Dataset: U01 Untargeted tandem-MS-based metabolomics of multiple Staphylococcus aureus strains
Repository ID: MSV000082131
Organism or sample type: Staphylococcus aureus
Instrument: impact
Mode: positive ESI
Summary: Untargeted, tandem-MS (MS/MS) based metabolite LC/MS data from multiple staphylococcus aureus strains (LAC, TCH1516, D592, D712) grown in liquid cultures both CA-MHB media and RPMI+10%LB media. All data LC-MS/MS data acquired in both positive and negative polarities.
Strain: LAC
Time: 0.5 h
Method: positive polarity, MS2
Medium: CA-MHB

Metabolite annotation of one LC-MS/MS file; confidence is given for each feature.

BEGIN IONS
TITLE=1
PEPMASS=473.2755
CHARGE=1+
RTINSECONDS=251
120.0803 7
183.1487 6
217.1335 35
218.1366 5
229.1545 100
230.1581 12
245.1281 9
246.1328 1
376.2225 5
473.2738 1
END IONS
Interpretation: Likely formula C25H36N4O5 ([M+H]+, ion C25H37N4O5+). Class: Polypeptides.
Ranked candidates for C25H36N4O5 [M+H]+: 0.19 CCC(C)C(NC(=O)C1CCCN1C(=O)C(Cc1ccccc1)NC(=O)C1CCCN1)C(=O)O (in silico); 0.03 CC(C)CC(NC(=O)C1CCCN1C(=O)C(Cc1ccccc1)NC(=O)C1CCCN1)C(=O)O (in silico); 0.78 something else
Assigned peaks: m/z 120.0803 C8H10N+; m/z 183.1487 C10H19N2O+; m/z 217.1335 C13H17N2O+; m/z 229.1545 C11H21N2O3+; m/z 245.1281 C14H17N2O2+; m/z 376.2225 C20H30N3O4+ (loss of C5H7NO); m/z 473.2738 C25H37N4O5+ precursor

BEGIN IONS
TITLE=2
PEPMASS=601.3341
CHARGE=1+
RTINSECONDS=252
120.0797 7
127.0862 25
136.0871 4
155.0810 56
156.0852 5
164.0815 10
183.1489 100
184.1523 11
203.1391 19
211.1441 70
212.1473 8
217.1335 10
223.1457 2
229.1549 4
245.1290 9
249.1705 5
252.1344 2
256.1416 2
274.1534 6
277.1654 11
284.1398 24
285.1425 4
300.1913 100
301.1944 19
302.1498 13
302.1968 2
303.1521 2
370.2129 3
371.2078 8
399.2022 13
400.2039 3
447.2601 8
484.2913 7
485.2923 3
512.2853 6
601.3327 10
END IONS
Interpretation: Likely formula C30H44N6O7 ([M+H]+, ion C30H45N6O7+). Class: Polypeptides.
Ranked candidates for C30H44N6O7 [M+H]+: 0.08 CC(C)CC(NC(=O)C1CCCN1C(=O)C(Cc1ccccc1)NC(=O)C1CCCN1C(=O)CN)C(=O)NC(C)C(=O)O (in silico); 0.04 CCC(C)C(NC(=O)C1CCCN1C(=O)C(Cc1ccccc1)NC(=O)C1CCCN1C(=O)CN)C(=O)NC(C)C(=O)O (in silico); 0.88 something else
Assigned peaks: m/z 120.0797 C8H10N+; m/z 127.0862 C6H11N2O+; m/z 136.0871 C7H10N3+; m/z 155.0810 C7H11N2O2+; m/z 164.0815 C8H10N3O+; m/z 183.1489 C10H19N2O+; m/z 203.1391 C9H19N2O3+; m/z 211.1441 C11H19N2O2+; m/z 217.1335 C13H17N2O+; m/z 245.1290 C14H17N2O2+; m/z 274.1534 C15H20N3O2+; m/z 300.1913 C14H26N3O4+; m/z 399.2022 C21H27N4O4+; m/z 484.2913 C26H38N5O4+; m/z 512.2853 C27H38N5O5+ (loss of C3H7NO2); m/z 601.3327 C30H45N6O7+ precursor

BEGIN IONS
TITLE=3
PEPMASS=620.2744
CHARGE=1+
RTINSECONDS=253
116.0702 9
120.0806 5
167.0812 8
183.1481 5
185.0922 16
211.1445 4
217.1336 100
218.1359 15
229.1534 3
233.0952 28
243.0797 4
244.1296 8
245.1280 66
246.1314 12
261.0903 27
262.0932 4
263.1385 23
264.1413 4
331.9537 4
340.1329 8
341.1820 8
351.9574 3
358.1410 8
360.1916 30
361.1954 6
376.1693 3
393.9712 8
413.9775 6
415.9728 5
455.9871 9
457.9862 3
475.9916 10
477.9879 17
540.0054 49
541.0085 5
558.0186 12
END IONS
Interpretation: Likely formula C29H41N5O8S ([M+H]+, ion C29H42N5O8S+). Class: Polypeptides.
Ranked candidates for C29H41N5O8S [M+H]+: 0.23 CSCCC(NC(=O)C(N)CCC(=O)O)C(=O)N1CCCC1C(=O)NC(Cc1ccccc1)C(=O)N1CCCC1C(=O)O (in silico); 0.77 something else
Assigned peaks: m/z 116.0702 C5H10NO2+; m/z 120.0806 C8H10N+; m/z 167.0812 C8H11N2O2+; m/z 183.1481 C10H19N2O+; m/z 185.0922 C8H13N2O3+; m/z 211.1445 C11H19N2O2+; m/z 217.1336 C13H17N2O+; m/z 245.1280 C14H17N2O2+; m/z 263.1385 C14H19N2O3+

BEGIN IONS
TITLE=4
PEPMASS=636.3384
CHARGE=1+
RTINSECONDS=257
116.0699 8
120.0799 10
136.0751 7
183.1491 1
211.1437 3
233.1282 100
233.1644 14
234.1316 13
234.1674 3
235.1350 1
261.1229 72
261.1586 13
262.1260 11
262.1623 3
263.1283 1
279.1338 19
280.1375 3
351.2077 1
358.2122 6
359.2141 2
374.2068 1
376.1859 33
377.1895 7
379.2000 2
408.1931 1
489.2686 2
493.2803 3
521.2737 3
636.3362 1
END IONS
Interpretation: Likely formula C34H45N5O7 ([M+H]+, ion C34H46N5O7+).
Ranked candidates for C34H45N5O7 [M+H]+: 0.07 CCC(C)C(NC(=O)C(N)Cc1ccccc1)C(=O)N1CCCC1C(=O)NC(Cc1ccc(O)cc1)C(=O)N1CCCC1C(=O)O (in silico); 0.05 CC(C)CC(NC(=O)C(N)Cc1ccccc1)C(=O)N1CCCC1C(=O)NC(Cc1ccc(O)cc1)C(=O)N1CCCC1C(=O)O (in silico); 0.88 something else
Assigned peaks: m/z 116.0699 C5H10NO2+; m/z 120.0799 C8H10N+; m/z 136.0751 C8H10NO+; m/z 233.1282 C13H17N2O2+; m/z 233.1644 C14H21N2O+; m/z 261.1229 C14H17N2O3+; m/z 261.1586 C15H21N2O2+; m/z 279.1338 C14H19N2O4+; m/z 636.3362 C34H46N5O7+ precursor

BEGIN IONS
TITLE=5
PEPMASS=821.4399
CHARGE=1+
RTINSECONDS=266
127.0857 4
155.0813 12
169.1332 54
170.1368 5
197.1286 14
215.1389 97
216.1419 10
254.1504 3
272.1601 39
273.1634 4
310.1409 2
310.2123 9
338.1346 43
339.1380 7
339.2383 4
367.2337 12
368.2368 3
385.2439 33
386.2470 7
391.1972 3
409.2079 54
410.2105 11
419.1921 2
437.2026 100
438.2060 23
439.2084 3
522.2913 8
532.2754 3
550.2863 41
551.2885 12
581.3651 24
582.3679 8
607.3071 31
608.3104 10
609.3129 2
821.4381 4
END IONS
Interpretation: Likely formula C38H60N8O12 ([M+H]+, ion C38H61N8O12+). Class: Polypeptides.
Ranked candidates for C38H60N8O12 [M+H]+: 0.20 CC(C)CC(NC(=O)C(NC(=O)C1CCCN1C(=O)C(CCC(=O)O)NC(=O)C1CCC(=O)N1)C(C)C)C(=O)NCC(=O)N1CCCC1C(=O)NC(C(=O)O)C(C)C (in silico); 0.80 something else
Assigned peaks: m/z 127.0857 C6H11N2O+; m/z 155.0813 C7H11N2O2+; m/z 169.1332 C9H17N2O+; m/z 197.1286 C10H17N2O2+; m/z 215.1389 C10H19N2O3+; m/z 821.4381 C38H61N8O12+ precursor

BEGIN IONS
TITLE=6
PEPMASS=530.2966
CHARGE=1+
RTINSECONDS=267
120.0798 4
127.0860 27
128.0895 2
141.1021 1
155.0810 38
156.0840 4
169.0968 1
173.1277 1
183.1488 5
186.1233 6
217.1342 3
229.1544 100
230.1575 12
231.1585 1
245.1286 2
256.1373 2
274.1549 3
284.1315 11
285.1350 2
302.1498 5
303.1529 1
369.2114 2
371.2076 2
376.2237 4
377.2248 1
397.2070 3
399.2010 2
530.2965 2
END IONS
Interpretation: Likely formula C27H39N5O6 ([M+H]+, ion C27H40N5O6+). Class: Polypeptides.
Ranked candidates for C27H39N5O6 [M+H]+: 0.49 CCC(C)C(NC(=O)C1CCCN1C(=O)C(Cc1ccccc1)NC(=O)C1CCCN1C(=O)CN)C(=O)O; 0.21 CC(C)CC(NC(=O)C1CCCN1C(=O)C(Cc1ccccc1)NC(=O)C1CCCN1C(=O)CN)C(=O)O; 0.30 something else
Assigned peaks: m/z 120.0798 C8H10N+; m/z 127.0860 C6H11N2O+; m/z 155.0810 C7H11N2O2+; m/z 183.1488 C10H19N2O+; m/z 186.1233 C8H16N3O2+; m/z 229.1544 C11H21N2O3+; m/z 284.1315 C11H18N5O4+; m/z 302.1498 C16H20N3O3+; m/z 530.2965 C27H40N5O6+ precursor

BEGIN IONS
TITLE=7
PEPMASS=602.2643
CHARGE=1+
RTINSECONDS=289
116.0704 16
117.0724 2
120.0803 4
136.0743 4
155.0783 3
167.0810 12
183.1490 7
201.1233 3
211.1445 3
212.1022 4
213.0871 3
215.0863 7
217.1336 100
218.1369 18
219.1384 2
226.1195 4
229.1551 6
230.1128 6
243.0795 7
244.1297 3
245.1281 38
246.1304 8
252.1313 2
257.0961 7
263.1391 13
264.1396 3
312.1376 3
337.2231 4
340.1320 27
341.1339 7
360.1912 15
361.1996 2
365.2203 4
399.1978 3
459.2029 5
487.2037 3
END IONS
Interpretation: Likely formula C29H39N5O7S ([M+H]+, ion C29H40N5O7S+).
Ranked candidates for C29H39N5O7S [M+H]+: 0.22 CSCCC(NC(=O)C1CCC(=O)N1)C(=O)N1CCCC1C(=O)NC(Cc1ccccc1)C(=O)N1CCCC1C(=O)O (in silico); 0.78 something else
Assigned peaks: m/z 116.0704 C5H10NO2+; m/z 167.0810 C8H11N2O2+; m/z 183.1490 C10H19N2O+; m/z 217.1336 C13H17N2O+; m/z 229.1551 C11H21N2O3+; m/z 230.1128 C9H16N3O4+; m/z 245.1281 C14H17N2O2+

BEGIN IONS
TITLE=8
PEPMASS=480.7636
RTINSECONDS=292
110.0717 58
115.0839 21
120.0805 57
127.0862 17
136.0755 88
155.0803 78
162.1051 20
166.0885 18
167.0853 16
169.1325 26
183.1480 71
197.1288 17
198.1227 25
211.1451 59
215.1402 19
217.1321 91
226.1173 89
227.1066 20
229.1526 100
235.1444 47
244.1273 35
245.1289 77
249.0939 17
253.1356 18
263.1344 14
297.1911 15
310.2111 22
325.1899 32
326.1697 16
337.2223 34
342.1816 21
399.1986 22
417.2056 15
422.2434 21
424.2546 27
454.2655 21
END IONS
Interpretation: Unassigned.

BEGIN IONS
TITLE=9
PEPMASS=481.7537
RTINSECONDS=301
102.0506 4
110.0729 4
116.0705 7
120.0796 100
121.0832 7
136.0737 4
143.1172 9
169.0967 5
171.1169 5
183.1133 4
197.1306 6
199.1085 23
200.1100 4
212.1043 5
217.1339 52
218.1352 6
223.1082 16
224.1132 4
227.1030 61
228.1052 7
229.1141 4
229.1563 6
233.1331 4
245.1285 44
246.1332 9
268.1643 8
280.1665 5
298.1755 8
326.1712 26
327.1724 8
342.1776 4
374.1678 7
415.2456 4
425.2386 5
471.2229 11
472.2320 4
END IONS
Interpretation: No confident match or formula.

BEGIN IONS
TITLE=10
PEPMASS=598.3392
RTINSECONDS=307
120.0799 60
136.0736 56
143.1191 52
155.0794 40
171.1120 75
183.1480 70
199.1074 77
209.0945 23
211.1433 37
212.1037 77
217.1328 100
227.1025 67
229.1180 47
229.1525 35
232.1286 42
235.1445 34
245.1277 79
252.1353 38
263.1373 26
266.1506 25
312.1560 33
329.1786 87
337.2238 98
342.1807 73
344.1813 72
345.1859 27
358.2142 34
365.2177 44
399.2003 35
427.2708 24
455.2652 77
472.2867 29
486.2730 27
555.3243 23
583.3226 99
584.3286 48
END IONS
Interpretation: No annotation.

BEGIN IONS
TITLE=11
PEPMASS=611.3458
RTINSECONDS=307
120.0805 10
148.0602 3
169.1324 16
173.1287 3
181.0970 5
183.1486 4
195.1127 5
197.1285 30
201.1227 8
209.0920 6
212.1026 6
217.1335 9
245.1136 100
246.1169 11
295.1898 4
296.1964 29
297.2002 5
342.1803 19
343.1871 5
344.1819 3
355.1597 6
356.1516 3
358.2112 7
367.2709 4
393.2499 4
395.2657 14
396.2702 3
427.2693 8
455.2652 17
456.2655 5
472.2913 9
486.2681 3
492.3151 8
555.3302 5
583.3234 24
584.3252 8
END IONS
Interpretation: Unassigned.

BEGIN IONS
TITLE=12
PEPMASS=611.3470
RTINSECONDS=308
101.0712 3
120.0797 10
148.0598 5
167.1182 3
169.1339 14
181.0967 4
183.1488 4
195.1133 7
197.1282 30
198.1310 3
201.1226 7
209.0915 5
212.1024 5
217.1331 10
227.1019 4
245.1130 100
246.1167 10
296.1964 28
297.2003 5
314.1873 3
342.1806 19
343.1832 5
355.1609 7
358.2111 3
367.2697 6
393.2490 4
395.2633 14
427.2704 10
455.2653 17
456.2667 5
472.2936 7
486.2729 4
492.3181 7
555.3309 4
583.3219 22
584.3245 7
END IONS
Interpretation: Not annotated.

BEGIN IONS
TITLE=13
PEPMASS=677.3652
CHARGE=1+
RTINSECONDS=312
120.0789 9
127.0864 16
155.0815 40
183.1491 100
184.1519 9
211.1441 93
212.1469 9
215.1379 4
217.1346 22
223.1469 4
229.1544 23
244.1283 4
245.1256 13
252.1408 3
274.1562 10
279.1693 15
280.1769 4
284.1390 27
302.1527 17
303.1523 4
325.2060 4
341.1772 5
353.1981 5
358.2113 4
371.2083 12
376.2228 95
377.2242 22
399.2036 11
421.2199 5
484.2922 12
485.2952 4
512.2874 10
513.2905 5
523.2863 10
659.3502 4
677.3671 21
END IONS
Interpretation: Likely formula C36H48N6O7 ([M+H]+, ion C36H49N6O7+). Class: Polypeptides.
Assigned peaks: m/z 120.0789 C8H10N+; m/z 127.0864 C6H11N2O+; m/z 155.0815 C7H11N2O2+; m/z 183.1491 C10H19N2O+; m/z 211.1441 C11H19N2O2+; m/z 223.1469 C17H19+; m/z 229.1544 C11H21N2O3+; m/z 244.1283 C10H18N3O4+; m/z 274.1562 C20H20N+; m/z 279.1693 C15H23N2O3+; m/z 284.1390 C16H18N3O2+; m/z 302.1527 C21H20NO+; m/z 358.2113 C20H28N3O3+; m/z 659.3502 C36H47N6O6+ (loss of H2O); m/z 677.3671 C36H49N6O7+ precursor

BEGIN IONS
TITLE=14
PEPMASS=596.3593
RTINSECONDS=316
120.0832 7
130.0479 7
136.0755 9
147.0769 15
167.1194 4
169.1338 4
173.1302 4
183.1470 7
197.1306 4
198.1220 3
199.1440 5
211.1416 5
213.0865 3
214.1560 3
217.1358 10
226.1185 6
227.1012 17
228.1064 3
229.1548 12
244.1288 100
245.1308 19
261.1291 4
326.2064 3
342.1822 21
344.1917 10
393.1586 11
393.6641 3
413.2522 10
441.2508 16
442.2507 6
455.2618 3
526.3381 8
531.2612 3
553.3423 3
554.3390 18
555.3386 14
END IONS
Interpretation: No annotation.

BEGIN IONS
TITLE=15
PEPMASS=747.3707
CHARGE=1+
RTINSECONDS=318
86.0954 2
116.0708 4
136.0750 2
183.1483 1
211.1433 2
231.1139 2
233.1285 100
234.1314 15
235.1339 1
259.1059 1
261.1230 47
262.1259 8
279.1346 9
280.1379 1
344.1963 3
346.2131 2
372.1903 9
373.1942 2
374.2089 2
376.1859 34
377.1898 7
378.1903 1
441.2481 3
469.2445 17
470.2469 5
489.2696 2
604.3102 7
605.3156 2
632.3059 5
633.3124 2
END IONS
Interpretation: Likely formula C39H50N6O9 ([M+H]+, ion C39H51N6O9+). Class: Polypeptides.
Assigned peaks: m/z 233.1285 C13H17N2O2+; m/z 261.1230 C14H17N2O3+; m/z 372.1903 C20H26N3O4+; m/z 632.3059 C34H42N5O7+

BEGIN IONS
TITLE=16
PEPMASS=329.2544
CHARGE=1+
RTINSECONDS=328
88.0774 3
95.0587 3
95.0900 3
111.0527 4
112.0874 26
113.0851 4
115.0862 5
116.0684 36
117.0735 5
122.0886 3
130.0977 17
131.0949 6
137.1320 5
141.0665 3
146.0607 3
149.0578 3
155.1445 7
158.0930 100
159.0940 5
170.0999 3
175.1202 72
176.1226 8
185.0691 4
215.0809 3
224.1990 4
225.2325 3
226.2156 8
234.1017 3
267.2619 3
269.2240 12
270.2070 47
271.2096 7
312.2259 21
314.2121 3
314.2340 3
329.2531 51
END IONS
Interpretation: [M+H]+ of C10:0 N-Acyl Arginine (C16H32N4O3); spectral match. CCCCCCCCCC(=O)NC(CCCN=C(N)N)C(=O)O.
Assigned peaks: m/z 95.0587 C5H7N2+; m/z 115.0862 C5H11N2O+; m/z 130.0977 C5H12N3O+; m/z 137.1320 C10H17+; m/z 141.0665 C6H9N2O2+; m/z 224.1990 C14H26NO+; m/z 225.2325 C14H29N2+; m/z 226.2156 C14H28NO+; m/z 270.2070 C15H28NO3+ from *CCCC(NC(=O)CCCCCCCCC)C(=O)O; m/z 312.2259 C16H30N3O3+ (loss of NH3); m/z 329.2531 C16H33N4O3+ precursor

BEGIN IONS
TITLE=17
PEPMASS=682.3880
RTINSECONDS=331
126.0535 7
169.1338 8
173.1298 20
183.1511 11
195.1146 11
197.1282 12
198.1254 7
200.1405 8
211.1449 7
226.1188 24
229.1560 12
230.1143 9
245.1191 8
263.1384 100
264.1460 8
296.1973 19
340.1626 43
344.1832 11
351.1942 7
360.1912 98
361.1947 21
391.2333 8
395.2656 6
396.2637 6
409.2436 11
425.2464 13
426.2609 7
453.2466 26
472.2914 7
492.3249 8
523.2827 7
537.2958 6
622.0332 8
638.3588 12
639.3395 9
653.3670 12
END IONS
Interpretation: No annotation.

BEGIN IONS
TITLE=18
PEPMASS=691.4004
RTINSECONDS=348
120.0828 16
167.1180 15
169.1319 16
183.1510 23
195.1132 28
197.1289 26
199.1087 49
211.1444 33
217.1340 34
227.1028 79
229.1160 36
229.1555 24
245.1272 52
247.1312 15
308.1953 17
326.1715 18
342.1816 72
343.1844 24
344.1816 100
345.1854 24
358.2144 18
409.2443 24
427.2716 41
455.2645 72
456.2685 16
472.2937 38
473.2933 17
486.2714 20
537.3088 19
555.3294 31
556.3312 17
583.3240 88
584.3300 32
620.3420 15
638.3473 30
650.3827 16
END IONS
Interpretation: Unassigned.
